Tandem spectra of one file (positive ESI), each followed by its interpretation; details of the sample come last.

Scan(Id="F1", Charge="1+", Precursor=916.6906, Mz=np.array([916.679, 900.648, 835.664, 815.627, 711.119, 597.486, 588.262, 575.508, 369.116, 277.215, 184.073]), h=np.array([999, 24, 68, 27, 13, 46, 46, 41, 13, 23, 210]), label=["C54H95NO8P+ precursor", "C53H91NO8P+ (CH4 lost)", "", "C50H88O6P+", "", "", "", "", "", "C18H29O2+", "C5H15NO4P+"])
Annotation: Lipid: PC 46:7 (C54H94NO8P, [M+H]+). Elutes at 7.0 min.

Scan(Id="F2", Charge="1+", Precursor=714.6110, Mz=np.array([632.537, 395.351, 370.342, 369.337, 359.257, 267.208, 213.125, 185.131, 147.080, 135.115, 133.101, 97.100, 85.100, 79.053]), h=np.array([161, 797, 139, 999, 166, 232, 161, 179, 267, 150, 153, 156, 144, 309]), label=["C43H70NO2+ (C2H10O3 lost)", "C25H47O3+", "", "C23H45O3+", "C23H35O3+", "", "", "", "C10H11O+", "", "C10H13+", "C7H13+", "C6H13+", "C6H7+"])
Annotation: Level 3: DG 42:6 | C45H76O5 | [M+NH4]+. Elutes at 7.1 min.

Scan(Id="F3", Charge="1+", Precursor=866.5791, Mz=np.array([866.569, 807.562, 807.423, 784.516, 555.372, 357.065, 184.074, 125.001, 86.097]), h=np.array([999, 14, 25, 26, 16, 11, 323, 10, 14]), label=["C51H81NO8P+ precursor", "", "", "", "", "", "C5H15NO4P+", "", "C5H12N+"])
Annotation: Formula only (level 4): ion C51H81NO8P+; adduct uncertain. Elutes at 5.8 min.

Scan(Id="F4", Charge="1+", Precursor=854.7322, Mz=np.array([854.722, 599.508, 597.481, 595.473, 583.471, 581.450, 569.458, 561.484, 559.469, 557.455, 535.469, 335.823, 135.079, 119.087]), h=np.array([999, 135, 156, 155, 117, 163, 120, 335, 199, 120, 559, 122, 191, 133]), label=["C54H96NO6+ precursor", "", "", "C39H63O4+", "C38H63O4+", "", "C37H61O4+", "C36H65O4+", "C36H63O4+", "C36H61O4+", "C34H63O4+", "", "", ""])
Annotation: Composition C54H96NO6+; not identified further. Elutes at 7.6 min.

Scan(Id="F5", Charge="1+", Precursor=774.6397, Mz=np.array([774.638, 634.583, 633.582, 341.302, 185.078, 184.074, 95.085]), h=np.array([278, 153, 829, 32, 50, 999, 42]), label=["C44H89NO7P+ precursor", "", "C41H77O4+", "", "", "C5H15NO4P+", "C7H11+"])
Annotation: ether phosphatidylcholine; PC O-36:1; C44H88NO7P; [M+H]+. Elutes at 7.0 min.

Scan(Id="F6", Charge="1+", Precursor=644.6409, Mz=np.array([626.621, 609.572, 460.280, 459.277, 390.387, 309.193, 283.263, 278.286, 264.269, 250.254, 238.250, 133.086, 121.102, 89.060]), h=np.array([155, 230, 138, 184, 166, 93, 126, 318, 999, 161, 174, 123, 207, 168]), label=["C43H80NO+ (H2O lost)", "", "", "", "", "", "C18H35O2+", "", "C18H34N+", "C17H32N+", "", "", "", ""])
Annotation: Cer 43:2;O2, C43H83NO3, [M+H-H2O]+; ceramide by its class-specific fragments. Sum composition; the individual chains are not resolved. Elutes at 7.3 min.

Scan(Id="F7", Charge="1+", Precursor=650.6526, Mz=np.array([650.644, 633.637, 632.634, 615.623, 614.622, 282.279, 265.273, 264.268, 122.974]), h=np.array([35, 245, 999, 32, 94, 69, 62, 328, 42]), label=["C42H84NO3+ precursor", "", "C42H82NO2+ (H2O lost)", "", "C42H80NO+ (2 H2O lost)", "C18H36NO+", "", "C18H34N+", ""])
Annotation: Head-group and chain ions give ceramide: Cer 18:1;O2/24:0, C42H83NO3, [M+H]+. Elutes at 7.4 min.

Scan(Id="F8", Charge="1+", Precursor=810.6904, Mz=np.array([810.680, 751.583, 751.523, 648.628, 631.624, 630.620, 627.587, 618.615, 384.386, 282.278, 278.282, 264.270, 184.073, 61.026]), h=np.array([999, 150, 97, 314, 235, 753, 116, 192, 82, 86, 154, 519, 371, 81]), label=["C48H92NO8+ precursor", "", "", "C42H82NO3+", "", "C42H80NO2+", "", "C41H80NO2+", "", "C18H36NO+", "C19H36N+", "C18H34N+", "", ""])
Annotation: [M+H]+ of HexCer 18:1;O2/24:1, C48H91NO8 (rule-based lipid annotation). Double-bond positions are not determined. Elutes at 7.1 min.

Scan(Id="F9", Charge="1+", Precursor=850.5685, Mz=np.array([832.594, 802.529, 666.543, 665.552, 591.537, 522.319, 435.291, 372.097, 341.016, 239.176, 228.129, 207.029, 184.070, 129.067]), h=np.array([202, 190, 152, 999, 165, 126, 400, 269, 249, 190, 282, 267, 449, 234]), label=["", "", "", "", "", "C25H49NO8P+", "C29H39O3+", "", "", "C11H28O3P+", "", "C10H7O5+", "", ""])
Annotation: phosphatidylserine; PS 41:6; C47H80NO10P; [M+H]+. Elutes at 6.0 min.

Scan(Id="F10", Charge="1+", Precursor=690.6113, Mz=np.array([673.581, 655.568, 395.352, 367.320, 363.288, 336.261, 335.258, 261.220, 201.164, 149.133, 121.100, 107.085, 95.086, 67.054]), h=np.array([68, 323, 798, 94, 150, 95, 999, 212, 57, 57, 65, 60, 114, 76]), label=["", "C43H75O4+ (H2O + NH3 lost)", "C25H47O3+", "C23H43O3+", "C23H39O3+", "", "C21H35O3+", "C18H29O+", "C15H21+", "C11H17+", "C9H13+", "C8H11+", "C7H11+", "C5H7+"])
Annotation: Level 3: DG 18:3_22:1 | C43H76O5 | [M+NH4]+. Elutes at 7.1 min.

Scan(Id="F11", Charge="1+", Precursor=844.5909, Mz=np.array([844.585, 787.724, 786.457, 785.508, 785.450, 682.646, 661.523, 661.459, 184.072, 124.998]), h=np.array([999, 41, 266, 233, 580, 51, 28, 231, 846, 73]), label=["C47H84NNaO8P+ precursor", "", "", "C44H75NaO8P+ (C3H9N lost)", "", "C46H84NO2+", "", "", "", ""])
Annotation: Composition C47H84NNaO8P+; not identified further. Another ion of the same compound would help confirm this. Elutes at 6.1 min.

Scan(Id="F12", Charge="1+", Precursor=797.6624, Mz=np.array([797.653, 779.657, 657.580, 656.566, 184.072]), h=np.array([999, 48, 71, 43, 912]), label=["C46H90N2O6P+ precursor", "", "", "", "C5H15NO4P+"])
Annotation: Composition C46H90N2O6P+; not identified further. Class: Sphingolipids. Elutes at 6.9 min.

Scan(Id="F13", Charge="1+", Precursor=678.5160, Mz=np.array([678.507, 341.207, 186.080, 185.076, 184.787, 184.073, 177.166, 126.001, 125.001, 104.106, 86.096]), h=np.array([149, 31, 83, 129, 41, 999, 61, 45, 35, 45, 88]), label=["C36H73NO8P+ precursor", "", "", "", "", "C5H15NO4P+", "", "", "", "C5H14NO+", "C5H12N+"])
Annotation: Fragments are those of a phosphatidylcholine. Mass fits PC 28:0, C36H72NO8P, as [M+H]+. Elutes at 5.8 min.

Scan(Id="F14", Charge="1+", Precursor=856.7219, Mz=np.array([838.715, 676.658, 658.659, 407.281, 398.389, 397.383, 278.282, 264.268, 263.271, 187.145, 186.078, 185.077, 184.072, 161.133]), h=np.array([76, 140, 59, 70, 80, 999, 68, 160, 63, 75, 85, 99, 553, 86]), label=["", "C44H86NO3+", "", "", "", "C29H49+", "C19H36N+", "C18H34N+", "", "", "", "", "C5H15NO4P+", "C12H17+"])
Annotation: ether phosphatidylcholine; PC O-42:2; C50H98NO7P; [M+H]+. Elutes at 7.3 min.

Scan(Id="F15", Charge="1+", Precursor=566.5579, Mz=np.array([549.545, 549.475, 548.540, 531.527, 530.528, 282.276, 264.268, 252.266, 109.100]), h=np.array([169, 31, 999, 30, 110, 45, 525, 34, 31]), label=["", "", "C36H70NO2+ (H2O lost)", "", "C36H68NO+ (2 H2O lost)", "", "C18H34N+", "", ""])
Annotation: Cer 18:1;O2/18:0, C36H71NO3, [M+H]+; ceramide by its class-specific fragments. Elutes at 6.8 min.

Scan(Id="F16", Charge="1+", Precursor=956.7806, Mz=np.array([956.770, 939.804, 637.520, 635.494, 611.504, 609.484, 311.234, 281.222, 217.156, 137.129]), h=np.array([999, 42, 197, 182, 306, 79, 160, 122, 37, 89]), label=["C62H102NO6+ precursor", "", "C42H69O4+", "C41H65NO4+•", "C40H67O4+", "C40H65O4+", "", "", "", ""])
Annotation: Composition C62H102NO6+; not identified further. Class: Glycerolipids. Elutes at 7.7 min.

Scan(Id="F17", Charge="1+", Precursor=664.6667, Mz=np.array([647.654, 646.649, 608.394, 553.330, 552.336, 496.267, 495.265, 440.201, 296.297, 282.281, 278.286, 264.269, 252.269, 151.145]), h=np.array([189, 504, 242, 87, 191, 232, 177, 75, 180, 140, 999, 977, 146, 89]), label=["", "C43H84NO2+ (H2O lost)", "", "", "", "", "", "", "", "", "", "C18H34N+", "C17H34N+", ""])
Annotation: Cer 43:1;O2, C43H85NO3, [M+H]+; ceramide by its class-specific fragments. Elutes at 7.5 min.

Scan(Id="F18", Charge="1+", Precursor=666.6112, Mz=np.array([632.568, 631.568, 429.094, 395.352, 369.338, 367.320, 340.291, 339.289, 338.278, 337.273, 311.257, 275.273, 149.043, 95.085]), h=np.array([244, 497, 95, 225, 233, 999, 123, 694, 102, 132, 391, 129, 115, 96]), label=["", "C41H75O4+ (H2O + NH3 lost)", "", "C25H47O3+", "C23H45O3+", "C23H43O3+", "", "C21H39O3+", "", "C21H37O3+", "C19H35O3+", "C20H35+", "", "C7H11+"])
Annotation: Lipid: DG 38:2 (C41H76O5, [M+NH4]+). Elutes at 7.3 min.

Scan(Id="F19", Charge="1+", Precursor=600.5628, Mz=np.array([566.519, 565.517, 341.305, 328.295, 327.288, 313.273, 299.259, 123.117, 109.100, 97.100, 95.084, 81.069, 71.086, 69.070]), h=np.array([157, 589, 148, 164, 999, 905, 84, 137, 91, 185, 265, 332, 120, 151]), label=["", "C36H69O4+ (H2O + NH3 lost)", "C21H41O3+", "", "C20H39O3+", "C19H37O3+", "C18H35O3+", "C9H15+", "C8H13+", "", "", "C6H9+", "C5H11+", "C5H9+"])
Annotation: [M+NH4]+ of DG 16:0_17:0, C36H70O5 (rule-based lipid annotation). The spectrum gives chain length, not branching or attachment site. Elutes at 7.1 min.

Scan(Id="F20", Charge="1+", Precursor=821.6584, Mz=np.array([821.650, 763.580, 762.574, 681.586, 680.568, 679.564, 660.623, 641.601, 638.585, 451.309, 332.336, 294.229, 184.073, 86.096]), h=np.array([999, 101, 371, 94, 129, 38, 43, 41, 122, 32, 34, 48, 367, 115]), label=["C46H91N2NaO6P+ precursor", "", "C43H82NNaO6P+ (C3H9N lost)", "", "C39H80NNaO4P+", "", "", "", "", "", "", "", "", "C5H12N+"])
Annotation: Composition C46H91N2NaO6P+; not identified further. Elutes at 6.9 min.

Scan(Id="F21", Charge="1+", Precursor=736.5006, Mz=np.array([624.498, 596.484, 595.471, 499.309, 311.255, 267.213, 117.069]), h=np.array([100, 443, 999, 129, 87, 164, 416]), label=["C40H66NO4+", "", "C39H63O4+", "", "", "", "C9H9+"])
Annotation: Level 3: PE 36:6 | C41H70NO8P | [M+H]+. Elutes at 5.8 min.

Scan(Id="F22", Charge="1+", Precursor=668.6267, Mz=np.array([668.621, 586.513, 339.293, 327.200, 312.296, 312.235, 311.296, 311.236, 284.268, 283.263, 264.267, 135.118, 81.068, 64.975]), h=np.array([999, 47, 117, 129, 69, 90, 879, 67, 191, 942, 102, 87, 127, 47]), label=["C41H82NO5+ precursor", "", "C24H37N+•", "", "", "", "C20H39O2+", "C22H31O+", "", "C18H35O2+", "C18H34N+", "", "", ""])
Annotation: Tentative composition C41H82NO5+. Elutes at 6.7 min.

Scan(Id="F23", Charge="1+", Precursor=650.5789, Mz=np.array([633.550, 616.553, 615.537, 363.289, 353.305, 339.290, 337.275, 327.289, 263.234, 261.258, 187.147, 163.149, 121.102, 81.070]), h=np.array([138, 127, 895, 136, 999, 202, 622, 271, 180, 130, 163, 189, 172, 161]), label=["", "", "C40H71O4+ (H2O + NH3 lost)", "C23H39O3+", "C22H41O3+", "C21H39O3+", "C21H37O3+", "C20H39O3+", "", "C19H33+", "C14H19+", "C12H19+", "C9H13+", "C6H9+"])
Annotation: DG 18:2_19:1, C40H72O5, [M+NH4]+; diacylglycerol by its class-specific fragments. Elutes at 6.9 min.

Scan(Id="F24", Charge="1+", Precursor=841.7260, Mz=np.array([841.717, 824.701, 662.644, 184.073, 86.098]), h=np.array([999, 60, 25, 718, 31]), label=["C49H98N2O6P+ precursor", "", "", "C5H15NO4P+", ""])
Annotation: sphingomyelin; SM 44:2;O2; C49H97N2O6P; [M+H]+. Elutes at 7.2 min.

Scan(Id="F25", Charge="1+", Precursor=878.7325, Mz=np.array([861.734, 861.693, 843.744, 820.579, 619.470, 595.466, 591.496, 579.495, 565.513, 559.472, 311.258, 299.254, 286.222, 215.123]), h=np.array([254, 479, 293, 362, 524, 448, 999, 440, 501, 634, 491, 230, 349, 356]), label=["", "C56H93O6+ (NH3 lost)", "", "", "C41H63O4+", "", "C37H67O5+", "C36H67O5+", "", "C36H63O4+", "C19H35O3+", "", "", ""])
Annotation: C56H96NO6+; most likely C56H92O6 as [M+NH4]+. No structure assigned. Class: Glycerolipids. Elutes at 7.6 min.

Scan(Id="F26", Charge="1+", Precursor=506.5354, Mz=np.array([506.530, 269.303, 268.299, 256.266, 239.236, 221.073, 83.086, 71.086, 69.070, 67.053]), h=np.array([999, 59, 557, 20, 57, 33, 27, 94, 35, 33]), label=["C34H68NO+ precursor", "", "C18H38N+", "", "C16H31O+", "", "C6H11+", "C5H11+", "C5H9+", "C5H7+"])
Annotation: Composition C34H68NO+; not identified further. Class: Fatty Acyls. Elutes at 6.9 min.

Scan(Id="F27", Charge="1+", Precursor=594.5160, Mz=np.array([559.475, 451.370, 355.073, 335.257, 329.294, 299.258, 297.242, 281.209, 281.055, 261.215, 177.166, 167.142, 95.088, 93.069]), h=np.array([557, 143, 250, 999, 254, 569, 306, 242, 130, 155, 133, 278, 322, 254]), label=["", "", "", "C21H35O3+", "", "C18H35O3+", "C18H33O3+", "", "", "", "", "C11H19O+", "", ""])
Annotation: [M+NH4]+ of DG 15:0_18:3, C36H64O5 (rule-based lipid annotation). Elutes at 6.4 min.

Scan(Id="F28", Charge="1+", Precursor=776.6243, Mz=np.array([776.619, 758.555, 712.510, 636.546, 635.536, 614.567, 390.276, 184.072]), h=np.array([999, 73, 89, 91, 174, 76, 49, 225]), label=["C43H87NO8P+ precursor", "", "", "", "C36H76O6P+", "C37H76NO5+", "C20H41NO4P+", "C5H15NO4P+"])
Annotation: Lipid: PC 35:0 (C43H86NO8P, [M+H]+). Elutes at 6.5 min.

Scan(Id="F29", Charge="1+", Precursor=396.3373, Mz=np.array([379.305, 240.150, 239.149, 196.177, 195.120, 177.114, 151.096, 134.088, 133.086, 89.060]), h=np.array([473, 34, 999, 114, 111, 104, 128, 81, 91, 546]), label=["C20H43O6+ (NH3 lost)", "", "C10H23O6+", "", "", "", "C6H15O4+", "", "C6H13O3+", "C4H9O2+"])
Annotation: C20H46NO6+; most likely C20H42O6 as [M+NH4]+. No structure assigned. Class: Organooxygen compounds. Elutes at 7.1 min.
Ranked candidates for C20H42O6 [M+NH4]+: 55% 2-[2-[2-[2-(2-decoxyethoxy)ethoxy]ethoxy]ethoxy]ethanol, CCCCCCCCCCOCCOCCOCCOCCOCCO; 6% CCCCC(C)CCCCOCCOCCOCCOCCOCCO; 4% CCCCCC(CCC)COCCOCCOCCOCCOCCO; 35% not listed

Scan(Id="F30", Charge="1+", Precursor=658.6571, Mz=np.array([658.651, 641.648, 640.640, 623.584, 622.593, 459.282, 285.148, 284.262, 264.269, 211.154, 95.087, 89.059]), h=np.array([999, 35, 247, 41, 75, 88, 214, 123, 539, 47, 57, 93]), label=["C44H84NO2+ precursor", "", "C44H82NO+ (H2O lost)", "", "", "", "", "", "C18H34N+", "", "", ""])
Annotation: Lipid: Cer 18:1;O2/26:1 (C44H85NO3, [M+H-H2O]+). Double-bond positions are not determined. Elutes at 7.4 min.

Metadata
Acquired on: 6560 Q-TOF LC/MS
Study design: Untargeted LC-HRMS lipidomics platform applied to zebrafish liver tissue.
Run type: pooled QC
Study: Lipidomics of zebrafish liver tissues
MassIVE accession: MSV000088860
